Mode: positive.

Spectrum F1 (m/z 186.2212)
>20%: 186.220 [C12H28N+ precursor],130.158 [C8H20N+ loss of C4H8],57.070 [C4H9+] | 5-20%: 41.039 [C3H5+],74.096 [C4H12N+] | <5%: 93.058
ID: Ion formula C12H28N+; adduct and structure open.

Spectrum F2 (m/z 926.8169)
>20%: 926.809 [C59H108NO6+ precursor],605.547 [C39H73O4+],287.236 [C20H31O+],625.521,341.305 [C21H41O3+],627.530,203.179 [C15H23+] | 5-20%: 269.227 [C20H29+],161.130,163.147 [C12H19+],769.591,173.132 [C13H17+],158.964,910.794 [C59H106O6+•],307.238,909.798,606.538,137.134,113.096 [C7H13O+],550.833,109.098,686.427,189.162,237.069,135.081 [C9H11O+],119.086 [C9H11+],654.809,487.379
ID: Level 3: TG 56:5 | C59H104O6 | [M+NH4]+.

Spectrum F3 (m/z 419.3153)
>20%: 71.086 [C5H11+],149.023 [C8H5O3+],57.070 [C4H9+],85.101 [C6H13+] | 5-20%: 43.054 [C3H7+],127.147 [C9H19+],90.977,355.068,237.081,276.073 | <5%: 123.042,72.088,121.028,108.045,282.895,298.835,167.032
ID: [M+H]+ of Bis(3,5,5-trimethylhexyl) phthalate (C26H42O4); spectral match. CC(CCOC(=O)c1ccccc1C(=O)OCCC(C)CC(C)(C)C)CC(C)(C)C Could also be Diisononyl phthalate (CC(C)CCCCCCOC(=O)c1ccccc1C(=O)OCCCCCCC(C)C). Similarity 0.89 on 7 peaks.

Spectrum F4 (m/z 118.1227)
>20%: 100.112 [C6H14N+ loss of H2O],44.050 [C2H6N+ loss of C4H10O],72.081 [C4H10N+ loss of C2H6O],45.034 [C2H5O+ loss of C4H11N],118.122 [C6H16NO+ precursor],58.065 [C3H8N+ loss of C3H8O] | 5-20%: 59.073,74.096 [C4H12N+ loss of C2H4O],72.935,70.064 [C4H8N+ loss of C2H8O] | <5%: 46.987,46.066 [C2H8N+ loss of C4H8O],68.934
ID: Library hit: N,N-Diethylethanolamine; C6H15NO; [M+H]+; CCN(CC)CCO. Stereochemistry is not determined. (Organic nitrogen compounds / Organonitrogen compounds). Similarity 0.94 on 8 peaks.

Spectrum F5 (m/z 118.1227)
>20%: 44.050 [C2H6N+ loss of C4H10O],72.081 [C4H10N+ loss of C2H6O],100.112 [C6H14N+ loss of H2O],45.034 [C2H5O+ loss of C4H11N],118.122 [C6H16NO+ precursor],58.065 [C3H8N+ loss of C3H8O],74.097 [C4H12N+ loss of C2H4O] | 5-20%: 59.073,46.065 [C2H8N+ loss of C4H8O] | <5%: 59.929,42.034,85.943,55.934,88.076,67.935
ID: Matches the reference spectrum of N,N-Diethylethanolamine. Formula C6H15NO, ion [M+H]+, structure C(C)N(CC)CCO. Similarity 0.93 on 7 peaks.

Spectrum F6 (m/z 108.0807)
>20%: 108.081 [C7H10N+ precursor],67.054 [C5H7+ loss of C2H3N] | 5-20%: 41.038 [C3H5+ loss of C4H5N],81.058 | <5%: 93.056,92.050 [C6H6N+ loss of CH4],65.038 [C5H5+ loss of C2H5N],55.041,80.049 [C5H6N+ loss of C2H4],53.038 [C4H5+ loss of C3H5N],82.065 [C5H8N+ loss of C2H2],52.056
ID: Ion formula C7H10N+; adduct and structure open.

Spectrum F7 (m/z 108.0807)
>20%: 108.080 [C7H10N+ precursor],67.054 [C5H7+ loss of C2H3N],65.039 [C5H5+ loss of C2H5N] | 5-20%: 93.057 [C6H7N+•],80.049 [C5H6N+ loss of C2H4],41.039 [C3H5+ loss of C4H5N],92.049 [C6H6N+ loss of CH4] | <5%: 91.053,66.046
ID: [M+H]+, C7H9N, Cc1cccc(C)n1, 2,6-Dimethylpyridine [level 2]. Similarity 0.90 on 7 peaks.

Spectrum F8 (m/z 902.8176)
>20%: 603.533 [C39H71O4+],902.817 [C57H108NO6+ precursor] | 5-20%: 604.534 | <5%: 577.519
ID: [M+NH4]+ of TG 54:3, C57H104O6 (rule-based lipid annotation). Only the total of carbons and double bonds is known.

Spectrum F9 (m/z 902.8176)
>20%: 603.533 [C39H71O4+],902.816 [C57H108NO6+ precursor] | 5-20%: 604.538 | <5%: 629.552,265.247,71.085
ID: Level 3: TG 54:3 | C57H104O6 | [M+NH4]+. Sum composition; the individual chains are not resolved.

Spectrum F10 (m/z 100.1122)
>20%: 44.050 [C2H6N+ loss of C4H8],55.054 [C4H7+ loss of C2H7N],58.029,72.080 [C4H10N+ loss of C2H4],100.112 [C6H14N+ precursor],71.929,72.937 | 5-20%: 41.039 [C3H5+ loss of C3H9N],69.032,43.055 [C3H7+ loss of C3H7N],98.060,70.066 [C4H8N+ loss of C2H6],56.050 [C3H6N+ loss of C3H8] | <5%: 56.021,55.935
ID: Likely formula C6H13N ([M+H]+, ion C6H14N+).
Ranked candidates for C6H13N [M+H]+: CC1CCCCN1: 0.13 | Cyclohexylamine, NC1CCCCC1: 0.06 | 2,5-dimethylpyrrolidine, CC1CCC(C)N1: 0.03 | other: 0.78

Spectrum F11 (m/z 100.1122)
>20%: 44.050 [C2H6N+ loss of C4H8],58.029,55.055 [C4H7+ loss of C2H7N],72.080 [C4H10N+ loss of C2H4],69.033,100.112 [C6H14N+ precursor] | 5-20%: 72.937,71.930,41.039 [C3H5+ loss of C3H9N],43.054 [C3H7+ loss of C3H7N],42.034 [C2H4N+ loss of C4H10],58.066 [C3H8N+ loss of C3H6],98.062 | <5%: 83.084,55.945,55.933
ID: Likely formula C6H13N ([M+H]+, ion C6H14N+).
Ranked candidates for C6H13N [M+H]+: CC1CCCCN1: 0.13 | Cyclohexylamine, NC1CCCCC1: 0.06 | 2,5-dimethylpyrrolidine, CC1CCC(C)N1: 0.03 | other: 0.78

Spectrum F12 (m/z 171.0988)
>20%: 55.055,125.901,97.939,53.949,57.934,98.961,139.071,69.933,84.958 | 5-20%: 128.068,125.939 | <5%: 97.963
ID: No confident match or formula.

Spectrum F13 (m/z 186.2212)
>20%: 186.220 [C12H28N+ precursor],130.158 [C8H20N+ loss of C4H8],57.070 [C4H9+],41.039 [C3H5+] | 5-20%: 74.097 [C4H12N+] | <5%: 86.095,44.050 [C2H6N+],58.072,45.034,128.142,157.857,130.927
ID: Ion formula C12H28N+; adduct and structure open. Class: Organonitrogen compounds.

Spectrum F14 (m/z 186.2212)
>20%: 186.221 [C12H28N+ precursor],57.070 [C4H9+],130.159 [C8H20N+ loss of C4H8],41.039 [C3H5+] | 5-20%: 74.097 [C4H12N+],128.142 [C8H18N+ loss of C4H10] | <5%: 168.867,72.938,84.960,84.077,100.968,88.025,107.988
ID: Ion formula C12H28N+; adduct and structure open. Class: Organonitrogen compounds.

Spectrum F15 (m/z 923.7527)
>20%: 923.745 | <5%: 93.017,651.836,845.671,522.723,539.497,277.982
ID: No confident match or formula.

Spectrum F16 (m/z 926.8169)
>20%: 605.548 [C39H73O4+],287.236 [C20H31O+],203.177,269.228,627.537,93.071 | 5-20%: 191.178 [C14H23+],606.559 [C42H72NO+],55.053,414.261,171.111,910.802,213.158,641.221,341.305 [C21H41O3+],909.789 [C59H105O6+ loss of NH3],626.521,177.159,825.317,151.146,313.272 [C19H37O3+],322.948,313.246,189.163 [C14H21+],558.427,780.541,124.120,109.100
ID: Lipid: TG 56:5 (C59H104O6, [M+NH4]+). Only the total of carbons and double bonds is known.

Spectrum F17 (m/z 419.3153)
>20%: 149.024 [C8H5O3+],71.086 [C5H11+],57.070 [C4H9+],85.101 [C6H13+] | 5-20%: 43.055 [C3H7+],90.974,75.101,150.026,167.031,100.112,294.831,247.045,238.076,101.096 | <5%: 220.925,259.957,372.797,368.794,355.060,108.042,327.815,325.153,341.182
ID: Bis(3,5,5-trimethylhexyl) phthalate, C26H42O4, [M+H]+, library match (level 2). SMILES CC(CCOC(=O)c1ccccc1C(=O)OCCC(C)CC(C)(C)C)CC(C)(C)C Could also be Maxacalcitol (C=C1C(=CC=C2CCCC3(C)C2CCC3C(C)OCCC(C)(C)O)CC(O)CC1O). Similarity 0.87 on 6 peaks.

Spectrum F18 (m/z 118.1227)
>20%: 44.050 [C2H6N+ loss of C4H10O],72.081 [C4H10N+ loss of C2H6O],45.034 [C2H5O+ loss of C4H11N],100.112 [C6H14N+ loss of H2O],74.097 [C4H12N+ loss of C2H4O],118.122 [C6H16NO+ precursor] | 5-20%: 58.065 [C3H8N+ loss of C3H8O],59.073 | <5%: 46.066 [C2H8N+ loss of C4H8O],72.937,76.933,67.935,68.934,59.930,85.935,90.091
ID: Neutral formula C6H15NO ([M+H]+); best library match N,N-Diethylethanolamine, SMILES CCN(CC)CCO. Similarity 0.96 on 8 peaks.

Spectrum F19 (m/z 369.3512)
>20%: 369.350 [C27H45+ precursor],147.117 [C11H15+],135.117 [C10H15+],161.131 [C12H17+],95.086 [C7H11+],175.146,257.226 [C19H29+],111.116 [C8H15+],287.271,109.102 [C8H13+],165.166,57.070 [C4H9+],97.100 [C7H13+] | 5-20%: 81.070 [C6H9+],233.225 [C17H29+],149.133 [C11H17+],121.101 [C9H13+],189.162,123.116 [C9H15+],99.116 [C7H15+],133.101 [C10H13+],203.179 [C15H23+],93.072,177.164,105.071,85.101 [C6H13+],259.239,145.098
ID: Ion formula C27H45+; adduct and structure open. Class: Steroids and steroid derivatives.

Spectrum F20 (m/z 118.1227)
>20%: 72.081 [C4H10N+ loss of C2H6O],44.050 [C2H6N+ loss of C4H10O],100.112 [C6H14N+ loss of H2O],45.034 [C2H5O+ loss of C4H11N],118.123 [C6H16NO+ precursor],59.073,74.096 [C4H12N+ loss of C2H4O],58.065 [C3H8N+ loss of C3H8O] | 5-20%: 46.066,85.938,72.938 | <5%: 70.066 [C4H8N+ loss of C2H8O],46.987
ID: Putatively N,N-Diethylethanolamine (C6H15NO, [M+H]+): CCN(CC)CCO. Belongs to Organic nitrogen compounds / Organonitrogen compounds. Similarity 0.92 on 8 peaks.

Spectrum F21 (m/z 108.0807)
>20%: 108.080 [C7H10N+ precursor],67.053 [C5H7+ loss of C2H3N],92.049 [C6H6N+ loss of CH4],80.049 [C5H6N+ loss of C2H4] | 5-20%: 65.038 [C5H5+ loss of C2H5N],41.039 [C3H5+ loss of C4H5N],81.058,77.039,81.031,79.054 [C6H7+ loss of CH3N] | <5%: 42.033 [C2H4N+ loss of C5H6],106.068,80.035,80.078,65.924,92.084,93.054
ID: Tentative: 2,6-Dimethylpyridine (C7H9N, [M+H]+), Cc1cccc(C)n1, or a close isomer. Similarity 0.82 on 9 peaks.

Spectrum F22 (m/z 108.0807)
>20%: 108.081 [C7H10N+ precursor] | 5-20%: 67.054 [C5H7+ loss of C2H3N],92.050 [C6H6N+ loss of CH4],65.038 [C5H5+ loss of C2H5N],41.039 [C3H5+ loss of C4H5N],80.049 [C5H6N+ loss of C2H4] | <5%: 93.057 [C6H7N+•],53.039,66.048,79.052,91.053,81.057,106.063
ID: [M+H]+, C7H9N, Cc1cccc(C)n1, 2,6-Dimethylpyridine [level 2]. Belongs to Pyridines and derivatives. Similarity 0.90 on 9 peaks.

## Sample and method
Organism: Homo sapiens
MS platform: 6545 Q-TOF LC/MS
Study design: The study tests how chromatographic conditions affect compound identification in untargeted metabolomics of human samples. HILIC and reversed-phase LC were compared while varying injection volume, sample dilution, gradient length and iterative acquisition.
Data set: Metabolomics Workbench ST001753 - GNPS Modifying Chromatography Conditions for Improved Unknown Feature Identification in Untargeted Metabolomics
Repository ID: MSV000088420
